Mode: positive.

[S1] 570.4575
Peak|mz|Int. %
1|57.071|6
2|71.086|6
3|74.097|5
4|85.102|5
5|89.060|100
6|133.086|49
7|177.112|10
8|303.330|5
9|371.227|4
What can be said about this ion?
C29H64NO9+; most likely C29H60O9 as [M+NH4]+. No structure assigned. Class: Organooxygen compounds. (p = 0.93). Elutes at 10.7 min.
Possible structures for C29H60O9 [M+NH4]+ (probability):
  CCCCCCCCCCCC(C)OCCOCCOCCOCCOCCOCCOCCOCCO 26%
  CCCCCCCCCCCCCOCCOCCOCCOCCOCCOCCOCCOCCO 14%
  CCCCCCCCCCC(CC)OCCOCCOCCOCCOCCOCCOCCOCCO (in silico) 4%
  CCCCCCC(CCCCCC)OCCOCCOCCOCCOCCOCCOCCOCCO (in silico) 3%
  none of these 53%
Peaks:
  57.071 C4H9+
  71.086 C5H11+
  85.102 C6H13+
  89.060 C4H9O2+
  133.086 C6H13O3+
  177.112 C8H17O4+

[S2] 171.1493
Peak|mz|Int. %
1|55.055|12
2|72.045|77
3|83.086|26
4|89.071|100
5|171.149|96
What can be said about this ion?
C9H19N2O+; most likely C9H18N2O as [M+H]+. No structure assigned. (p = 0.91). Elutes at 10.2 min.
Possible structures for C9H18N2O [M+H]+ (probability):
  3-Cyclohexyl-1,1-dimethylurea, CN(C)C(=O)NC1CCCCC1 14%
  none of these 86%
Peaks:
  55.055 C4H7+
  72.045 C3H6NO+ loss of C6H13N
  83.086 C6H11+ loss of C3H8N2O
  89.071 C3H9N2O+ loss of C6H10
  171.149 C9H19N2O+ (precursor)

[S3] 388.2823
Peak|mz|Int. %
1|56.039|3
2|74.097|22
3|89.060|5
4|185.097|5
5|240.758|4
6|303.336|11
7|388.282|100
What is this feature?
The ion is C22H39NNaO3+. This ion alone may not settle the call. (p = 0.97). Elutes at 10.0 min.
Peaks:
  74.097 C4H12N+
  185.097 C13H13O+
  388.282 C22H39NNaO3+ (precursor)

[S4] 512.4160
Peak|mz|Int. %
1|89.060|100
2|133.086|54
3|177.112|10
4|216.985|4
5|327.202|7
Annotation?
C26H58NO8+; most likely C26H54O8 as [M+NH4]+. No structure assigned. Class: Organooxygen compounds. (p = 0.93). Elutes at 10.4 min.
Possible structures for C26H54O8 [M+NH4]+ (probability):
  Dodecylheptaglycol, CCCCCCCCCCCCOCCOCCOCCOCCOCCOCCOCCO 32%
  CCCCCCCCCCC(C)OCCOCCOCCOCCOCCOCCOCCO (in silico) 4%
  none of these 64%
Peaks:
  89.060 C4H9O2+
  133.086 C6H13O3+
  177.112 C8H17O4+
  327.202 C14H31O8+

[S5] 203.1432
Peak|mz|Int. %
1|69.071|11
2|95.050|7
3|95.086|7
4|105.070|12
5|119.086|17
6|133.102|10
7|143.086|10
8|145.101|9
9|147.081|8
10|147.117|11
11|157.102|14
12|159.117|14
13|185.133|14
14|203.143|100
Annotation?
Level 3: related to the [M+H-2H2O]+ ion of Dihydrojasmonic Acid, CCCCCC1C(=O)CCC1CC(=O)O, with +C2H2 (+26.0157 Da). Ion formula C14H19O+. Probably C2H2 more (two carbons and a double bond); the site is not known. The scaffold is a hypothesis. Elutes at 10.0 min.
Peaks:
  69.071 C5H9+
  95.050 C6H7O+
  95.086 C7H11+
  105.070 C8H9+ loss of C6H10O
  119.086 C9H11+ loss of C5H8O
  133.102 C10H13+ loss of C4H6O
  143.086 C11H11+ loss of C3H8O
  145.101 C11H13+ loss of C3H6O
  147.081 C10H11O+ loss of C4H8
  147.117 C11H15+ loss of C3H4O
  157.102 C12H13+ loss of C2H6O
  159.117 C12H15+ loss of C2H4O
  185.133 C14H17+ loss of H2O
  203.143 C14H19O+ (precursor)

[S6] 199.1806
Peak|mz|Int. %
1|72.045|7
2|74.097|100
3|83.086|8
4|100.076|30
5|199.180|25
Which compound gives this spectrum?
C11H23N2O+; most likely C11H22N2O as [M+H]+. No structure assigned. Class: Organic carbonic acids and derivatives. (p = 0.96). Elutes at 10.3 min.
Possible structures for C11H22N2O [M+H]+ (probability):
  3-cyclohexyl-1,1-diethylurea, CCN(CC)C(=O)NC1CCCCC1 20%
  none of these 80%
Peaks:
  72.045 C3H6NO+
  74.097 C4H12N+
  83.086 C6H11+
  100.076 C5H10NO+ loss of C6H13N
  199.180 C11H23N2O+ (precursor)

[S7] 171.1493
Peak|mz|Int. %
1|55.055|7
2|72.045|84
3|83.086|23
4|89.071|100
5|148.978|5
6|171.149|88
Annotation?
C9H19N2O+; most likely C9H18N2O as [M+H]+. No structure assigned. (p = 0.90). Elutes at 9.9 min.
Possible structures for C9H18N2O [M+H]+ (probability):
  3-Cyclohexyl-1,1-dimethylurea, CN(C)C(=O)NC1CCCCC1 14%
  none of these 86%
Peaks:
  55.055 C4H7+
  72.045 C3H6NO+ loss of C6H13N
  83.086 C6H11+ loss of C3H8N2O
  89.071 C3H9N2O+ loss of C6H10
  171.149 C9H19N2O+ (precursor)

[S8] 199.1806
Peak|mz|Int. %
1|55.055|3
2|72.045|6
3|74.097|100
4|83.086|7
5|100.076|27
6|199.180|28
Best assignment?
C11H23N2O+; most likely C11H22N2O as [M+H]+. No structure assigned. Class: Organic carbonic acids and derivatives. (p = 0.96). Elutes at 10.2 min.
Possible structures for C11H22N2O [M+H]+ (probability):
  3-cyclohexyl-1,1-diethylurea, CCN(CC)C(=O)NC1CCCCC1 20%
  none of these 80%
Peaks:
  72.045 C3H6NO+
  74.097 C4H12N+
  83.086 C6H11+
  100.076 C5H10NO+ loss of C6H13N
  199.180 C11H23N2O+ (precursor)

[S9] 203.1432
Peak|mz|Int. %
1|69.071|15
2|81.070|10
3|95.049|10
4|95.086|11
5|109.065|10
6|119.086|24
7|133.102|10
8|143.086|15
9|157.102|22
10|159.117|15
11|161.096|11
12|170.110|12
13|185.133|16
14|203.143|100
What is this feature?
The ion is C14H19O+. (p = 1.00). Elutes at 9.8 min.
Peaks:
  69.071 C5H9+
  81.070 C6H9+
  95.049 C6H7O+
  95.086 C7H11+
  109.065 C7H9O+ loss of C7H10
  119.086 C9H11+ loss of C5H8O
  133.102 C10H13+ loss of C4H6O
  143.086 C11H11+ loss of C3H8O
  157.102 C12H13+ loss of C2H6O
  159.117 C12H15+ loss of C2H4O
  161.096 C11H13O+ loss of C3H6
  170.110 C13H14+•
  185.133 C14H17+ loss of H2O
  203.143 C14H19O+ (precursor)

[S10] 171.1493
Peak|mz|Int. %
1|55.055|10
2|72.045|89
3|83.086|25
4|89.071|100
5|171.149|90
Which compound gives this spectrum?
C9H19N2O+; most likely C9H18N2O as [M+H]+. No structure assigned. (p = 0.90). Elutes at 10.3 min.
Possible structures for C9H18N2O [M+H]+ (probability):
  3-Cyclohexyl-1,1-dimethylurea, CN(C)C(=O)NC1CCCCC1 14%
  none of these 86%
Peaks:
  55.055 C4H7+
  72.045 C3H6NO+ loss of C6H13N
  83.086 C6H11+ loss of C3H8N2O
  89.071 C3H9N2O+ loss of C6H10
  171.149 C9H19N2O+ (precursor)

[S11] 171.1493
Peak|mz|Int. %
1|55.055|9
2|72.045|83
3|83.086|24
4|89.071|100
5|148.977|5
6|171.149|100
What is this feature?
C9H19N2O+; most likely C9H18N2O as [M+H]+. No structure assigned. (p = 0.91). Elutes at 10.0 min.
Possible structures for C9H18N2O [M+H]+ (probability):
  3-Cyclohexyl-1,1-dimethylurea, CN(C)C(=O)NC1CCCCC1 14%
  none of these 86%
Peaks:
  55.055 C4H7+
  72.045 C3H6NO+ loss of C6H13N
  83.086 C6H11+ loss of C3H8N2O
  89.071 C3H9N2O+ loss of C6H10
  171.149 C9H19N2O+ (precursor)

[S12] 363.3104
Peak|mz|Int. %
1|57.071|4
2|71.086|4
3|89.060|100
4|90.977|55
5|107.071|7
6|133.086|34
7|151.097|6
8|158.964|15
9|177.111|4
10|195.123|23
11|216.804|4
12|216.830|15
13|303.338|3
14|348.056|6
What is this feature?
C20H43O5+; most likely C20H42O5 as [M+H]+. No structure assigned. Class: Organooxygen compounds. (p = 0.97). Elutes at 10.4 min.
Possible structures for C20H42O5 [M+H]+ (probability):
  3,6,9,12-Tetraoxatetracosan-1-ol, CCCCCCCCCCCCOCCOCCOCCOCCO 30%
  2-[2-[2-[2-(3-methylundecoxy)ethoxy]ethoxy]ethoxy]ethanol, CCCCCCCCC(C)CCOCCOCCOCCOCCO 3%
  2-[2-[2-(2-dodecan-2-yloxyethoxy)ethoxy]ethoxy]ethanol, CCCCCCCCCCC(C)OCCOCCOCCOCCO 3%
  none of these 64%
Peaks:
  57.071 C4H9+
  71.086 C5H11+
  107.071 C4H11O3+
  151.097 C6H15O4+
  195.123 C8H19O5+

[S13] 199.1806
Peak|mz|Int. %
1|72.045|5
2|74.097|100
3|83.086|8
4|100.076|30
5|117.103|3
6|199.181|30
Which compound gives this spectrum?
C11H23N2O+; most likely C11H22N2O as [M+H]+. No structure assigned. Class: Organic carbonic acids and derivatives. (p = 0.96). Elutes at 10.0 min.
Possible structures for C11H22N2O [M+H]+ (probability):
  3-cyclohexyl-1,1-diethylurea, CCN(CC)C(=O)NC1CCCCC1 20%
  none of these 80%
Peaks:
  72.045 C3H6NO+
  74.097 C4H12N+
  83.086 C6H11+
  100.076 C5H10NO+ loss of C6H13N
  199.181 C11H23N2O+ (precursor)

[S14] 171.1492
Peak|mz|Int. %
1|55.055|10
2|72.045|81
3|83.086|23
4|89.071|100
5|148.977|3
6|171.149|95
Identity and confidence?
C9H19N2O+; most likely C9H18N2O as [M+H]+. No structure assigned. (p = 0.91). Elutes at 10.1 min.
Possible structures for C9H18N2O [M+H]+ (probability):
  3-Cyclohexyl-1,1-dimethylurea, CN(C)C(=O)NC1CCCCC1 14%
  none of these 86%
Peaks:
  55.055 C4H7+
  72.045 C3H6NO+ loss of C6H13N
  83.086 C6H11+ loss of C3H8N2O
  89.071 C3H9N2O+ loss of C6H10
  171.149 C9H19N2O+ (precursor)

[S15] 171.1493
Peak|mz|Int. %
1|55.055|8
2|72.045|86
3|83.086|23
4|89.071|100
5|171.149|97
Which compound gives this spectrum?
C9H19N2O+; most likely C9H18N2O as [M+H]+. No structure assigned. (p = 0.91). Elutes at 10.5 min.
Possible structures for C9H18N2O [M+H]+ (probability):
  3-Cyclohexyl-1,1-dimethylurea, CN(C)C(=O)NC1CCCCC1 14%
  none of these 86%
Peaks:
  55.055 C4H7+
  72.045 C3H6NO+ loss of C6H13N
  83.086 C6H11+ loss of C3H8N2O
  89.071 C3H9N2O+ loss of C6H10
  171.149 C9H19N2O+ (precursor)

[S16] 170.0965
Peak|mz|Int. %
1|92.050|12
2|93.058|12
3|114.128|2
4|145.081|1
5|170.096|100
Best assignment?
The ion is C12H12N+. Class: Benzene and substituted derivatives. (p = 1.00). Elutes at 10.6 min.
Peaks:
  92.050 C6H6N+ loss of C6H6
  93.058 C6H7N+•
  170.096 C12H12N+ (precursor)

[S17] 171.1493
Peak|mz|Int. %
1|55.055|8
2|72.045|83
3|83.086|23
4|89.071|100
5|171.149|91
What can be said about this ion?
C9H19N2O+; most likely C9H18N2O as [M+H]+. No structure assigned. (p = 0.90). Elutes at 10.4 min.
Possible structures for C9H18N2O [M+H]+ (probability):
  3-Cyclohexyl-1,1-dimethylurea, CN(C)C(=O)NC1CCCCC1 14%
  none of these 86%
Peaks:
  55.055 C4H7+
  72.045 C3H6NO+ loss of C6H13N
  83.086 C6H11+ loss of C3H8N2O
  89.071 C3H9N2O+ loss of C6H10
  171.149 C9H19N2O+ (precursor)

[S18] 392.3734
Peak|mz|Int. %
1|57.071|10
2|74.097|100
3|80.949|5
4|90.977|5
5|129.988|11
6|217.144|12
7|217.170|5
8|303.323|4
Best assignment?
No confident match or formula. Elutes at 10.6 min.

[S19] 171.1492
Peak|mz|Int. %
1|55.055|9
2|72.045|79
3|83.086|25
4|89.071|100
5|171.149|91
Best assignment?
C9H19N2O+; most likely C9H18N2O as [M+H]+. No structure assigned. (p = 0.91). Elutes at 10.6 min.
Possible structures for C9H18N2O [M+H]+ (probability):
  3-Cyclohexyl-1,1-dimethylurea, CN(C)C(=O)NC1CCCCC1 14%
  none of these 86%
Peaks:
  55.055 C4H7+
  72.045 C3H6NO+ loss of C6H13N
  83.086 C6H11+ loss of C3H8N2O
  89.071 C3H9N2O+ loss of C6H10
  171.149 C9H19N2O+ (precursor)

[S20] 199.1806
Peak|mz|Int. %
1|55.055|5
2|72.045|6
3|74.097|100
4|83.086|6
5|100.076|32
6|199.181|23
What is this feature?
C11H23N2O+; most likely C11H22N2O as [M+H]+. No structure assigned. Class: Organic carbonic acids and derivatives. (p = 0.96). Elutes at 10.1 min.
Possible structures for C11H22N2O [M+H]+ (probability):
  3-cyclohexyl-1,1-diethylurea, CCN(CC)C(=O)NC1CCCCC1 20%
  none of these 80%
Peaks:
  55.055 C4H7+
  72.045 C3H6NO+
  74.097 C4H12N+
  83.086 C6H11+
  100.076 C5H10NO+ loss of C6H13N
  199.181 C11H23N2O+ (precursor)

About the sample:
Mass spectrometer: Q Exactive HF
Run type: blank
Method: LC-MS/MS positive mode, Q Exactive HF
Data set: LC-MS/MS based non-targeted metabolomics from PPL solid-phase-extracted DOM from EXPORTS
